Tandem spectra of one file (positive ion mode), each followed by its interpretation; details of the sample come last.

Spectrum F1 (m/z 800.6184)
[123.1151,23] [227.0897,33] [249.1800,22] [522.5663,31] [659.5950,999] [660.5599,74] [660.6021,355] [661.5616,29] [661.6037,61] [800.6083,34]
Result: phosphatidylethanolamine; PE 40:2; C45H86NO8P; [M+H]+. Retention 5.5 min. Energy setting: 20.
Fragment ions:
- 800.6083: C45H87NO8P+ (precursor)
- 660.6021: C39H83NO4P+ (loss of C6H4O4)
- 660.5599: C41H74NO5+ (loss of C4H13O3P)
- 659.5950: C43H79O4+ (loss of C2H8NO4P)

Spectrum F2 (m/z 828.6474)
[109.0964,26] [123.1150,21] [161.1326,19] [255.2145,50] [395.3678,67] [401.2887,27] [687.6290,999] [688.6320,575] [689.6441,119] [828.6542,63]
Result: [M+H]+ of PE 42:2, C47H90NO8P (rule-based lipid annotation). Sum composition; the individual chains are not resolved. Retention 6.0 min. Energy setting: 20.
Fragment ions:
- 828.6542: C47H91NO8P+ (precursor)
- 689.6441: C45H85O4+ (loss of C2H6NO4P)
- 688.6320: C41H87NO4P+ (loss of C6H4O4)
- 687.6290: C45H83O4+ (loss of C2H8NO4P)
- 395.3678: C29H47+

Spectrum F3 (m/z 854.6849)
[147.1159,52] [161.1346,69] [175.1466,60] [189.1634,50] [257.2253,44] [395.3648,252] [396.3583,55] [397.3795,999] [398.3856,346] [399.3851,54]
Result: C53H92NO7+; most likely C53H88O7 as [M+NH4]+. No structure assigned. Class: Steroids and steroid derivatives. Retention 5.6 min. Energy setting: 20.
Fragment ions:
- 397.3795: C29H49+
- 395.3648: C29H47+
- 257.2253: C19H29+
- 189.1634: C14H21+
- 175.1466: C13H19+
- 147.1159: C11H15+
Candidates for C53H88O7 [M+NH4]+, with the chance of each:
- 0.15 CCCCCC=CCC=CCC=CCCCCC(=O)OCC1OC(OC2CCC3(C)C(=CCC4C3CCC3(C)C(C(C)CCC(CC)C(C)C)CCC43)C2)C(O)C(O)C1O (in silico)
- 0.85 not listed

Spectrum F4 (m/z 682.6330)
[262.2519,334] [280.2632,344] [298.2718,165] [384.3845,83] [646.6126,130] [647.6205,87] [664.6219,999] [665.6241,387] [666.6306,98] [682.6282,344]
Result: C42H84NO5+; most likely C42H83NO5 as [M+H]+. No structure assigned. Class: Sphingolipids. Retention 5.7 min. Energy setting: 20.
Fragment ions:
- 682.6282: C42H84NO5+ (precursor)
- 664.6219: C42H82NO4+ (loss of H2O)
- 646.6126: C42H80NO3+ (loss of 2 H2O)
- 384.3845: C24H50NO2+
- 298.2718: C18H36NO2+
- 280.2632: C18H34NO+
- 262.2519: C18H32N+

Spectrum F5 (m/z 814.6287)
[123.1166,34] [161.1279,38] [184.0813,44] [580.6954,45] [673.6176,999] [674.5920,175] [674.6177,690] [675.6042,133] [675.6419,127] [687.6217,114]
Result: [M+H]+ of PE 41:2, C46H88NO8P (rule-based lipid annotation). Retention 5.8 min. Energy setting: 20.
Fragment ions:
- 675.6042: C40H84O5P+ (loss of C6H5NO3)
- 674.6177: C40H85NO4P+ (loss of C6H4O4)
- 673.6176: C44H81O4+ (loss of C2H8NO4P)

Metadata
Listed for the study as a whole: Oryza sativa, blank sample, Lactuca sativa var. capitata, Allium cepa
MS platform: Waters Xevo G2 Q-Tof
Sample metadata: growth med: soil (promix and vermiculite); cultivar: Fresh orange; organism: Helianthus annuus; tissue: leaf, stem
Project: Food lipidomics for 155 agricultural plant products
